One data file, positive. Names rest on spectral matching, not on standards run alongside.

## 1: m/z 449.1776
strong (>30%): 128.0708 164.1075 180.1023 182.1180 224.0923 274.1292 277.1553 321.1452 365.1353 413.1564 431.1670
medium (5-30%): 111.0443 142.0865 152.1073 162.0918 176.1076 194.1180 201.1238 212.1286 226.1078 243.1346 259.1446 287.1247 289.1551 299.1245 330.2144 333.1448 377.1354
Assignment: Ion C18H29N2O11+, likely [M+H]+ of C18H28N2O11; structure open. Confidence 0.90. RT 0.7 min.
Annotated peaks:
- 431.1670 C18H27N2O10+ (H2O lost)
- 413.1564 C18H25N2O9+ (2 H2O lost)
- 377.1354 C18H21N2O7+ (H8O4 lost)
- 365.1353 C17H21N2O7+ (CH8O4 lost)
- 333.1448 C17H21N2O5+
- 321.1452 C16H21N2O5+
- 299.1245 C13H19N2O6+
- 289.1551 C16H21N2O3+
- 287.1247 C12H19N2O6+
- 277.1553 C15H21N2O3+
- 274.1292 C12H20NO6+
- 259.1446 C15H19N2O2+
- 243.1346 C11H19N2O4+
- 226.1078 C11H16NO4+
- 224.0923 C11H14NO4+
- 212.1286 C11H18NO3+
- 201.1238 C9H17N2O3+
- 194.1180 C11H16NO2+
- 182.1180 C10H16NO2+
- 180.1023 C10H14NO2+
- 176.1076 C11H14NO+
- 164.1075 C10H14NO+
- 162.0918 C10H12NO+
- 152.1073 C9H14NO+
- 142.0865 C7H12NO2+
- 128.0708 C6H10NO2+
- 111.0443 C6H7O2+

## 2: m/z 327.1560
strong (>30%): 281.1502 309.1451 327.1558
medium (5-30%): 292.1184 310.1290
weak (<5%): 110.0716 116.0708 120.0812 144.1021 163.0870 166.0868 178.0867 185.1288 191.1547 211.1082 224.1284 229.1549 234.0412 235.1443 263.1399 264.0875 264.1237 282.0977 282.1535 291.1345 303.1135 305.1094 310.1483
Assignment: The ion is C15H23N2O6+. Confidence 0.99. RT 1.5 min.
Annotated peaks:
- 327.1558 precursor
- 310.1290 C15H20NO6+ (NH3 lost)
- 309.1451 C15H21N2O5+ (H2O lost)
- 292.1184 C15H18NO5+ (H2O + NH3 lost)
- 281.1502 C14H21N2O4+ (CH2O2 lost)
- 264.1237 C14H18NO4+ (CH5NO2 lost)
- 263.1399 C14H19N2O3+ (CH2O2 + H2O lost)
- 166.0868 C9H12NO2+

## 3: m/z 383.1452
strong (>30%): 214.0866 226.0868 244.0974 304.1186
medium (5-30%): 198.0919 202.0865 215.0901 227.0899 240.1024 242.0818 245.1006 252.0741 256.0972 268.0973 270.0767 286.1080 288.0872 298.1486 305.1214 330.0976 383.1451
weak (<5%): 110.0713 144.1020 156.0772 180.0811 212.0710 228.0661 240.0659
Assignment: Unknown. RT 0.9 min.

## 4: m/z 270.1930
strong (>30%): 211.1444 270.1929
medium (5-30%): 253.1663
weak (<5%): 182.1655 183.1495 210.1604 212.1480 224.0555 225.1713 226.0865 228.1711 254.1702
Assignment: Ion C12H24N5O2+, likely [M+H]+ of C12H23N5O2; structure open. Class: Carboxylic acids and derivatives. Confidence 0.99. RT 0.8 min.
Structure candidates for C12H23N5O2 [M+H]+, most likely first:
- cyclo(L-Leu-Arg), CC(C)CC1NC(=O)C(CCCNC(=N)N)NC1=O: 0.43
- CCC(C)C1NC(=O)C(CCCNC(=N)N)NC1=O (in silico): 0.04
- other: 0.53
Annotated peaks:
- 270.1929 precursor
- 253.1663 C12H21N4O2+ (NH3 lost)
- 211.1444 C11H19N2O2+ (CH5N3 lost)
- 210.1604 C11H20N3O+ (CH4N2O lost)
- 183.1495 C10H19N2O+ (C2H5N3O lost)

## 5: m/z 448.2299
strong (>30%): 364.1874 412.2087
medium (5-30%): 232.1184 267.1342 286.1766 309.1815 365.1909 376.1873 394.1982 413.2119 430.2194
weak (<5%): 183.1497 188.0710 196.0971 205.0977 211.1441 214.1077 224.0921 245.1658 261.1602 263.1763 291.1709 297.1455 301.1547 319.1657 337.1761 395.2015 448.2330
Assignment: Ion C19H34N3O9+, likely [M+H]+ of C19H33N3O9; structure open. Class: Carboxylic acids and derivatives. Confidence 0.96. RT 1.2 min.
Annotated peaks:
- 448.2330 precursor
- 430.2194 C19H32N3O8+ (H2O lost)
- 412.2087 C19H30N3O7+ (2 H2O lost)
- 394.1982 C19H28N3O6+ (3 H2O lost)
- 376.1873 C19H26N3O5+ (H8O4 lost)
- 364.1874 C18H26N3O5+ (CH8O4 lost)
- 337.1761 C17H25N2O5+
- 309.1815 C16H25N2O4+
- 286.1766 C13H24N3O4+
- 267.1342 C13H19N2O4+
- 232.1184 C10H18NO5+
- 196.0971 C10H14NO3+

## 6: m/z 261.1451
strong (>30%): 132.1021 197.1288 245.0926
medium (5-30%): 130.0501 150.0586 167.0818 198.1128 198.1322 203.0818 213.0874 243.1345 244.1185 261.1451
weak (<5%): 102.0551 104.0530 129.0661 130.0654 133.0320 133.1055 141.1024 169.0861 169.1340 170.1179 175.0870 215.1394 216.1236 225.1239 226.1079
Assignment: Ion C11H21N2O5+, likely [M+H]+ of C11H20N2O5; structure open. Class: Carboxylic acids and derivatives. Confidence 0.99. RT 1.3 min.
Structure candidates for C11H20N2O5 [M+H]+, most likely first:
- gamma-Glutamylleucine, CC(C)CC(NC(=O)CCC(N)C(=O)O)C(=O)O: 0.06
- gamma-Glu-Ile, CCC(C)C(NC(=O)CCC(N)C(=O)O)C(=O)O: 0.05
- other: 0.89
Annotated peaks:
- 261.1451 precursor
- 244.1185 C11H18NO5+ (NH3 lost)
- 243.1345 C11H19N2O4+ (H2O lost)
- 213.0874 C9H13N2O4+ (C2H8O lost)
- 198.1128 C10H16NO3+ (CH5NO2 lost)
- 197.1288 C10H17N2O2+ (CH2O2 + H2O lost)
- 167.0818 C8H11N2O2+ (C3H10O3 lost)
- 132.1021 C6H14NO2+
- 130.0501 C5H8NO3+

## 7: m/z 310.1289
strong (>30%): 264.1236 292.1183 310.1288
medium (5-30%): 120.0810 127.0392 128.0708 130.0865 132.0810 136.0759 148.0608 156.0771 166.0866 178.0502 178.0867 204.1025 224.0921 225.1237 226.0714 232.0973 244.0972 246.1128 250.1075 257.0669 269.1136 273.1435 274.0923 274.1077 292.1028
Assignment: The ion is C15H20NO6+. Confidence 1.00. RT 1.0 min.
Annotated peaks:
- 310.1288 precursor
- 292.1183 C15H18NO5+ (H2O lost)
- 274.1077 C15H16NO4+ (2 H2O lost)
- 264.1236 C14H18NO4+ (CH2O2 lost)
- 250.1075 C13H16NO4+ (C2H4O2 lost)
- 246.1128 C14H16NO3+ (CH2O2 + H2O lost)
- 244.0972 C14H14NO3+ (CH6O3 lost)
- 232.0973 C13H14NO3+ (C2H6O3 lost)
- 226.0714 C10H12NO5+ (C5H8O lost)
- 224.0921 C11H14NO4+ (C4H6O2 lost)
- 204.1025 C12H14NO2+
- 178.0867 C10H12NO2+
- 178.0502 C9H8NO3+
- 166.0866 C9H12NO2+
- 148.0608 C5H10NO4+
- 136.0759 C8H10NO+
- 132.0810 C9H10N+
- 130.0865 C6H12NO2+
- 128.0708 C6H10NO2+
- 127.0392 C6H7O3+

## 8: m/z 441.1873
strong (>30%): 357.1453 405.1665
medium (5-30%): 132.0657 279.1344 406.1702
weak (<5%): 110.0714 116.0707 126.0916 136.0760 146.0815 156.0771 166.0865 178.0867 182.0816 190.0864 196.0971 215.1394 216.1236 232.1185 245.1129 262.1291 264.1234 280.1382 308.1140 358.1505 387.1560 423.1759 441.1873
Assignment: Ion C20H29N2O9+, likely [M+H]+ of C20H28N2O9; structure open. Confidence 0.94. RT 0.8 min.
Annotated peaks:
- 441.1873 precursor
- 423.1759 C20H27N2O8+ (H2O lost)
- 405.1665 C20H25N2O7+ (2 H2O lost)
- 387.1560 C20H23N2O6+ (3 H2O lost)
- 357.1453 C19H21N2O5+ (CH8O4 lost)
- 279.1344 C14H19N2O4+
- 264.1234 C14H18NO4+
- 132.0657 C5H10NO3+

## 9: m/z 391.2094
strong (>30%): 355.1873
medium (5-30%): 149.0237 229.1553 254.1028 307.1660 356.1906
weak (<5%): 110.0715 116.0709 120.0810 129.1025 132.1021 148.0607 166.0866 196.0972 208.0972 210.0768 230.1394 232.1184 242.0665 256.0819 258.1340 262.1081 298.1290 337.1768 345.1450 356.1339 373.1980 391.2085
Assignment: Ion C17H31N2O8+, likely [M+H]+ of C17H30N2O8; structure open. Confidence 0.95. RT 1.7 min.
Structure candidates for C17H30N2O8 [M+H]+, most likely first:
- CC(C)CC(NC(=O)C1CCCN1CC(=O)C(O)C(O)C(O)CO)C(=O)O (in silico): 0.11
- CCC(C)C(NC(=O)C1CCCN1CC(=O)C(O)C(O)C(O)CO)C(=O)O (in silico): 0.03
- other: 0.86
Annotated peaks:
- 391.2085 precursor
- 373.1980 C17H29N2O7+ (H2O lost)
- 355.1873 C17H27N2O6+ (2 H2O lost)
- 307.1660 C16H23N2O4+ (CH8O4 lost)
- 229.1553 C11H21N2O3+
- 149.0237 C8H5O3+

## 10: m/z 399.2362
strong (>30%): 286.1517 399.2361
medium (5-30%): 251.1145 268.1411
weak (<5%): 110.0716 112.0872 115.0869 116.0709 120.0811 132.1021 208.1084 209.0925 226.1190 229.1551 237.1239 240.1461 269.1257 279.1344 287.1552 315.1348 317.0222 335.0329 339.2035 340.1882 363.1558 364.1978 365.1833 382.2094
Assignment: Ion C17H31N6O5+, likely [M+H]+ of C17H30N6O5; structure open. Confidence 0.97. RT 1.8 min.
Annotated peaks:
- 399.2361 precursor
- 286.1517 C11H20N5O4+
- 268.1411 C11H18N5O3+
- 251.1145 C11H15N4O3+
- 240.1461 C10H18N5O2+
- 209.0925 C10H13N2O3+

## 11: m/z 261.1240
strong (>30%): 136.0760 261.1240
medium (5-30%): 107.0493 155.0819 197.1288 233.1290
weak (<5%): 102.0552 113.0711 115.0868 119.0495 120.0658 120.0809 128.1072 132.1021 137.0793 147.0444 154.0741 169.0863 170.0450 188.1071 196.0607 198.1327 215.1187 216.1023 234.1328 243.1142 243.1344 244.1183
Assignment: The ion is C14H17N2O3+. Class: Carboxylic acids and derivatives. Confidence 1.00. RT 1.6 min.
Annotated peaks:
- 261.1240 precursor
- 233.1290 C13H17N2O2+ (CO lost)
- 155.0819 C7H11N2O2+
- 147.0444 C9H7O2+
- 136.0760 C8H10NO+
- 107.0493 C7H7O+

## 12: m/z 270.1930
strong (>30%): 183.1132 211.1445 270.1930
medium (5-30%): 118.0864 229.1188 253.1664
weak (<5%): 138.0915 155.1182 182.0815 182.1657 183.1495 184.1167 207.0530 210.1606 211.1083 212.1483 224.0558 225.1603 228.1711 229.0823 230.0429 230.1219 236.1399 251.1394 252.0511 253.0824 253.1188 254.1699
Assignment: Ion C12H24N5O2+, likely [M+H]+ of C12H23N5O2; structure open. Class: Carboxylic acids and derivatives. Confidence 0.96. RT 1.1 min.
Structure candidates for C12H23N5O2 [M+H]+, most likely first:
- cyclo(L-Leu-Arg), CC(C)CC1NC(=O)C(CCCNC(=N)N)NC1=O: 0.50
- CCC(C)C1NC(=O)C(CCCNC(=N)N)NC1=O (in silico): 0.06
- other: 0.44
Annotated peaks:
- 270.1930 precursor
- 253.1664 C12H21N4O2+ (NH3 lost)
- 211.1445 C11H19N2O2+ (CH5N3 lost)
- 210.1606 C11H20N3O+ (CH4N2O lost)
- 183.1495 C10H19N2O+ (C2H5N3O lost)
- 183.1132 C9H15N2O2+ (C3H9N3 lost)
- 118.0864 C5H12NO2+

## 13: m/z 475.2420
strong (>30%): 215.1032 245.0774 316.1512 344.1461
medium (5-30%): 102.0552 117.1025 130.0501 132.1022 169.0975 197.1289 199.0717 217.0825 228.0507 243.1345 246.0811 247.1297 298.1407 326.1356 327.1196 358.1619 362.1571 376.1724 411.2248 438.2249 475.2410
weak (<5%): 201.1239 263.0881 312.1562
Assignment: Ion C20H35N4O9+, likely [M+H]+ of C20H34N4O9; structure open. Class: Polypeptides. Confidence 0.98. RT 1.7 min.
Annotated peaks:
- 475.2410 precursor
- 411.2248 C19H31N4O6+ (CH2O2 + H2O lost)
- 376.1724 C15H26N3O8+ (C5H9NO lost)
- 362.1571 C14H24N3O8+
- 358.1619 C15H24N3O7+
- 344.1461 C14H22N3O7+
- 327.1196 C14H19N2O7+
- 326.1356 C14H20N3O6+
- 316.1512 C13H22N3O6+
- 312.1562 C14H22N3O5+
- 298.1407 C13H20N3O5+
- 263.0881 C9H15N2O7+
- 247.1297 C10H19N2O5+
- 245.0774 C9H13N2O6+
- 243.1345 C11H19N2O4+
- 228.0507 C9H10NO6+
- 217.0825 C8H13N2O5+
- 215.1032 C9H15N2O4+
- 201.1239 C9H17N2O3+
- 199.0717 C8H11N2O4+
- 197.1289 C10H17N2O2+
- 169.0975 C8H13N2O2+
- 132.1022 C6H14NO2+
- 130.0501 C5H8NO3+
- 117.1025 C5H13N2O+
- 102.0552 C4H8NO2+

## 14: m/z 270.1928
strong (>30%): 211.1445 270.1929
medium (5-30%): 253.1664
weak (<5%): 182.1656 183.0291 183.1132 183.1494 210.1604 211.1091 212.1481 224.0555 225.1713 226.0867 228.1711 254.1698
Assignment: Ion C12H24N5O2+, likely [M+H]+ of C12H23N5O2; structure open. Confidence 0.99. RT 0.9 min.
Structure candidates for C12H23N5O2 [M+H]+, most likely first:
- cyclo(L-Leu-Arg), CC(C)CC1NC(=O)C(CCCNC(=N)N)NC1=O: 0.43
- CCC(C)C1NC(=O)C(CCCNC(=N)N)NC1=O (in silico): 0.04
- other: 0.53
Annotated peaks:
- 270.1929 precursor
- 253.1664 C12H21N4O2+ (NH3 lost)
- 211.1445 C11H19N2O2+ (CH5N3 lost)
- 210.1604 C11H20N3O+ (CH4N2O lost)
- 183.1494 C10H19N2O+ (C2H5N3O lost)

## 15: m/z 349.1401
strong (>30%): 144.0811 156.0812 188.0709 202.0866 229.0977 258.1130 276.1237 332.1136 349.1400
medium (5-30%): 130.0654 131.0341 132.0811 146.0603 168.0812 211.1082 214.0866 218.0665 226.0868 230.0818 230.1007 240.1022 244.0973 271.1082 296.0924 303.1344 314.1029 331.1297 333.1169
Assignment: The ion is C17H21N2O6+. Confidence 1.00. RT 0.8 min.
Annotated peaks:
- 349.1400 precursor
- 332.1136 C17H18NO6+ (NH3 lost)
- 331.1297 C17H19N2O5+ (H2O lost)
- 314.1029 C17H16NO5+ (H2O + NH3 lost)
- 303.1344 C16H19N2O4+ (CH2O2 lost)
- 296.0924 C17H14NO4+ (2 H2O + NH3 lost)
- 276.1237 C15H18NO4+ (C2H3NO2 lost)
- 271.1082 C15H15N2O3+ (C2H6O3 lost)
- 258.1130 C15H16NO3+ (C2H5NO3 lost)
- 244.0973 C14H14NO3+
- 240.1022 C15H14NO2+
- 230.0818 C13H12NO3+
- 229.0977 C13H13N2O2+
- 226.0868 C14H12NO2+
- 218.0665 C8H12NO6+
- 214.0866 C13H12NO2+
- 211.1082 C10H15N2O3+
- 202.0866 C12H12NO2+
- 188.0709 C11H10NO2+
- 168.0812 C12H10N+
- 156.0812 C11H10N+
- 146.0603 C9H8NO+
- 144.0811 C10H10N+
- 132.0811 C9H10N+
- 131.0341 C5H7O4+
- 130.0654 C9H8N+

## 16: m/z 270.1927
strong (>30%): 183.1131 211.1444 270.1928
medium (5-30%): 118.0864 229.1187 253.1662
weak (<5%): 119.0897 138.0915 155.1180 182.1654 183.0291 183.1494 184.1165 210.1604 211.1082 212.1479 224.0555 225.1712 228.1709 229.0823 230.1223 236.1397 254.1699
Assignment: Ion C12H24N5O2+, likely [M+H]+ of C12H23N5O2; structure open. Class: Carboxylic acids and derivatives. Confidence 0.96. RT 0.9 min.
Structure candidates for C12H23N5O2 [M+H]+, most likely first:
- cyclo(L-Leu-Arg), CC(C)CC1NC(=O)C(CCCNC(=N)N)NC1=O: 0.50
- CCC(C)C1NC(=O)C(CCCNC(=N)N)NC1=O (in silico): 0.06
- other: 0.44
Annotated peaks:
- 270.1928 precursor
- 253.1662 C12H21N4O2+ (NH3 lost)
- 211.1444 C11H19N2O2+ (CH5N3 lost)
- 210.1604 C11H20N3O+ (CH4N2O lost)
- 183.1494 C10H19N2O+ (C2H5N3O lost)
- 183.1131 C9H15N2O2+ (C3H9N3 lost)
- 118.0864 C5H12NO2+

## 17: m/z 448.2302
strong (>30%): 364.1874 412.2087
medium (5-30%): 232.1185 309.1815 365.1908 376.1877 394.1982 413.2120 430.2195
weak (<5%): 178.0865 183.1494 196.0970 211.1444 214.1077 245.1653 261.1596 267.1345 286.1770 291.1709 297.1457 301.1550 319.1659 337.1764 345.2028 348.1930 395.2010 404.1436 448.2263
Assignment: Ion C19H34N3O9+, likely [M+H]+ of C19H33N3O9; structure open. Class: Carboxylic acids and derivatives. Confidence 0.96. RT 1.4 min.
Annotated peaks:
- 448.2263 precursor
- 430.2195 C19H32N3O8+ (H2O lost)
- 412.2087 C19H30N3O7+ (2 H2O lost)
- 394.1982 C19H28N3O6+ (3 H2O lost)
- 376.1877 C19H26N3O5+ (H8O4 lost)
- 364.1874 C18H26N3O5+ (CH8O4 lost)
- 309.1815 C16H25N2O4+
- 286.1770 C13H24N3O4+
- 267.1345 C13H19N2O4+
- 232.1185 C10H18NO5+
- 196.0970 C10H14NO3+

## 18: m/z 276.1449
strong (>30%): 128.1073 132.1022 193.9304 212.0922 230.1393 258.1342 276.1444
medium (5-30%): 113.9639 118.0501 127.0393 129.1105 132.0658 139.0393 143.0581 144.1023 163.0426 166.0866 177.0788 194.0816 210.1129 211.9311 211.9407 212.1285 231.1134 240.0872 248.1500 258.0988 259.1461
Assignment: Ion formula probably C12H22NO6+. Class: Carboxylic acids and derivatives. Confidence 0.79. RT 0.8 min.
Annotated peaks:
- 276.1444 precursor
- 258.1342 C12H20NO5+ (H2O lost)
- 248.1500 C11H22NO5+ (CO lost)
- 230.1393 C11H20NO4+ (CH2O2 lost)
- 212.1285 C11H18NO3+ (CH2O2 + H2O lost)
- 212.0922 C10H14NO4+ (C2H8O2 lost)
- 210.1129 C11H16NO3+ (CH6O3 lost)
- 194.0816 C10H12NO3+ (C2H10O3 lost)
- 177.0788 C10H11NO2+•
- 166.0866 C9H12NO2+
- 144.1023 C7H14NO2+
- 139.0393 C7H7O3+
- 132.1022 C6H14NO2+
- 132.0658 C5H10NO3+
- 128.1073 C7H14NO+
- 127.0393 C6H7O3+
- 118.0501 C4H8NO3+

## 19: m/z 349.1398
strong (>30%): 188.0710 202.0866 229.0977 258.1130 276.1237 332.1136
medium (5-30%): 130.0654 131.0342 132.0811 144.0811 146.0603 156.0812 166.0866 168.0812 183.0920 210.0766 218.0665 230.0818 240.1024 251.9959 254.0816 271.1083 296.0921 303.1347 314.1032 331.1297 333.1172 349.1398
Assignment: The ion is C17H21N2O6+. Confidence 1.00. RT 1.0 min.
Annotated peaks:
- 349.1398 precursor
- 332.1136 C17H18NO6+ (NH3 lost)
- 331.1297 C17H19N2O5+ (H2O lost)
- 314.1032 C17H16NO5+ (H2O + NH3 lost)
- 303.1347 C16H19N2O4+ (CH2O2 lost)
- 296.0921 C17H14NO4+ (2 H2O + NH3 lost)
- 276.1237 C15H18NO4+ (C2H3NO2 lost)
- 271.1083 C15H15N2O3+ (C2H6O3 lost)
- 258.1130 C15H16NO3+ (C2H5NO3 lost)
- 254.0816 C15H12NO3+ (C2H9NO3 lost)
- 240.1024 C15H14NO2+
- 230.0818 C13H12NO3+
- 229.0977 C13H13N2O2+
- 218.0665 C8H12NO6+
- 210.0766 C10H12NO4+
- 202.0866 C12H12NO2+
- 188.0710 C11H10NO2+
- 183.0920 C12H11N2+
- 168.0812 C12H10N+
- 166.0866 C9H12NO2+
- 156.0812 C11H10N+
- 146.0603 C9H8NO+
- 144.0811 C10H10N+
- 132.0811 C9H10N+
- 131.0342 C5H7O4+
- 130.0654 C9H8N+

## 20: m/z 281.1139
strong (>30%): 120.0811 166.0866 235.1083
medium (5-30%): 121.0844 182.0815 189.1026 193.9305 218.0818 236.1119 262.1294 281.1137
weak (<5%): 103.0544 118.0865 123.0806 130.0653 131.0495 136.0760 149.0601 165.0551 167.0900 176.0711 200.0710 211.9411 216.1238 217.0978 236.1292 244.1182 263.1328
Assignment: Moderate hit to Asp-Phe, NC(CC(=O)O)C(O)=NC(Cc1ccccc1)C(=O)O; C13H16N2O5 as [M+H]+. The formula is firmer than the structure. RT 1.2 min.
Annotated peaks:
- 281.1137 precursor
- 235.1083 C12H15N2O3+ (CH2O2 lost)
- 217.0978 C12H13N2O2+ (CH2O2 + H2O lost)
- 200.0710 C12H10NO2+ (CH7NO3 lost)
- 166.0866 C9H12NO2+
- 149.0601 C9H9O2+
- 131.0495 C9H7O+
- 130.0653 C9H8N+
- 103.0544 C8H7+

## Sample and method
Source: Streptomyces atratus
Instrument: Q Exactive
Preparation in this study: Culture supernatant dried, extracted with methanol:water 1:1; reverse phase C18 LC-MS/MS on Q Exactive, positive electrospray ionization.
This injection: method: C18 reverse phase, positive mode, Q Exactive; extract: methanol-water (1:1); medium: R2A; strain: Streptomyces atratus; material: culture supernatant
Data set: Populus trees 153 microbial isolates
Keywords: Populus tree, Plant-microbiome
